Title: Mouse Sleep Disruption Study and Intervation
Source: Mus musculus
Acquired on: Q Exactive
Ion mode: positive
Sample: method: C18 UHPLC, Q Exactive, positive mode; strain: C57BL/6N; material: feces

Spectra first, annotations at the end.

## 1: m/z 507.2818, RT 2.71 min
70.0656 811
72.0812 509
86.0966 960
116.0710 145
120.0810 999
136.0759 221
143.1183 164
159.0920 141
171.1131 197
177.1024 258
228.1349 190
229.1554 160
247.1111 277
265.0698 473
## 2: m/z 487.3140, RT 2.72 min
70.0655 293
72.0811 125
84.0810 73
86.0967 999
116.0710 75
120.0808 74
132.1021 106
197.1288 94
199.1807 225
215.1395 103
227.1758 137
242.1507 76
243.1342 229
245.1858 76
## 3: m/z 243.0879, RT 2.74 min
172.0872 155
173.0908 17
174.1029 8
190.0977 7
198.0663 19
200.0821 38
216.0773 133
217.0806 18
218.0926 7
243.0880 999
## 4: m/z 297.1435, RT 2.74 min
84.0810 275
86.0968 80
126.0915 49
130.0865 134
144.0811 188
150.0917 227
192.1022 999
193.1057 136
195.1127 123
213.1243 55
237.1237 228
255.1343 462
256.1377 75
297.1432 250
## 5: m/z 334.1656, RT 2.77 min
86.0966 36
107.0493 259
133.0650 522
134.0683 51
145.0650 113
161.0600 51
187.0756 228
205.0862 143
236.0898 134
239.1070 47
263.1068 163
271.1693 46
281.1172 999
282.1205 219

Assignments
1 (507.2818): C25H39N4O7+; most likely C25H38N4O7 as [M+H]+. No structure assigned. (p = 0.92).
Peak formulas, by exact mass: 70.0656 = C4H8N+; 72.0812 = C4H10N+; 86.0966 = C5H12N+; 116.0710 = C5H10NO2+; 136.0759 = C8H10NO+; 143.1183 = C7H15N2O+; 159.0920 = C10H11N2+; 171.1131 = C8H15N2O2+; 177.1024 = C10H13N2O+; 228.1349 = C10H18N3O3+; 229.1554 = C11H21N2O3+; 247.1111 = C18H15O+
2 (487.3140): The ion is C23H43N4O7+.
Peak formulas, by exact mass: 70.0655 = C4H8N+; 72.0811 = C4H10N+; 84.0810 = C5H10N+; 86.0967 = C5H12N+; 116.0710 = C5H10NO2+; 132.1021 = C6H14NO2+; 197.1288 = C10H17N2O2+; 199.1807 = C11H23N2O+; 215.1395 = C10H19N2O3+; 227.1758 = C12H23N2O2+; 242.1507 = C11H20N3O3+; 243.1342 = C11H19N2O4+; 245.1858 = C12H25N2O3+
3 (243.0879): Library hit: lumichrome; C12H10N4O2; [M+H]+; Cc1cc2nc3nc(O)nc(O)c3nc2cc1C. (Organoheterocyclic compounds > Pteridines and derivatives).
Peak formulas, by exact mass: 172.0872 = C10H10N3+; 198.0663 = C11H8N3O+; 200.0821 = C11H10N3O+; 216.0773 = C11H10N3O2+; 243.0880 = C12H11N4O2+ (precursor)
4 (297.1435): C14H21N2O5+; most likely C14H20N2O5 as [M+H]+. No structure assigned. Class: Carboxylic acids and derivatives.
Peak formulas, by exact mass: 84.0810 = C5H10N+; 86.0968 = C5H12N+; 126.0915 = C7H12NO+; 130.0865 = C6H12NO2+; 144.0811 = C10H10N+; 150.0917 = C9H12NO+; 192.1022 = C11H14NO2+; 195.1127 = C10H15N2O2+; 213.1243 = C10H17N2O3+; 237.1237 = C12H17N2O3+; 255.1343 = C12H19N2O4+; 297.1432 = C14H21N2O5+ (precursor)
5 (334.1656): C18H24NO5+; most likely C18H20O5 as [M+NH4]+. No structure assigned.
Peak formulas, by exact mass: 107.0493 = C7H7O+; 133.0650 = C9H9O+; 145.0650 = C10H9O+; 161.0600 = C10H9O2+; 187.0756 = C12H11O2+; 205.0862 = C12H13O3+; 239.1070 = C16H15O2+; 263.1068 = C18H15O2+; 281.1172 = C18H17O3+
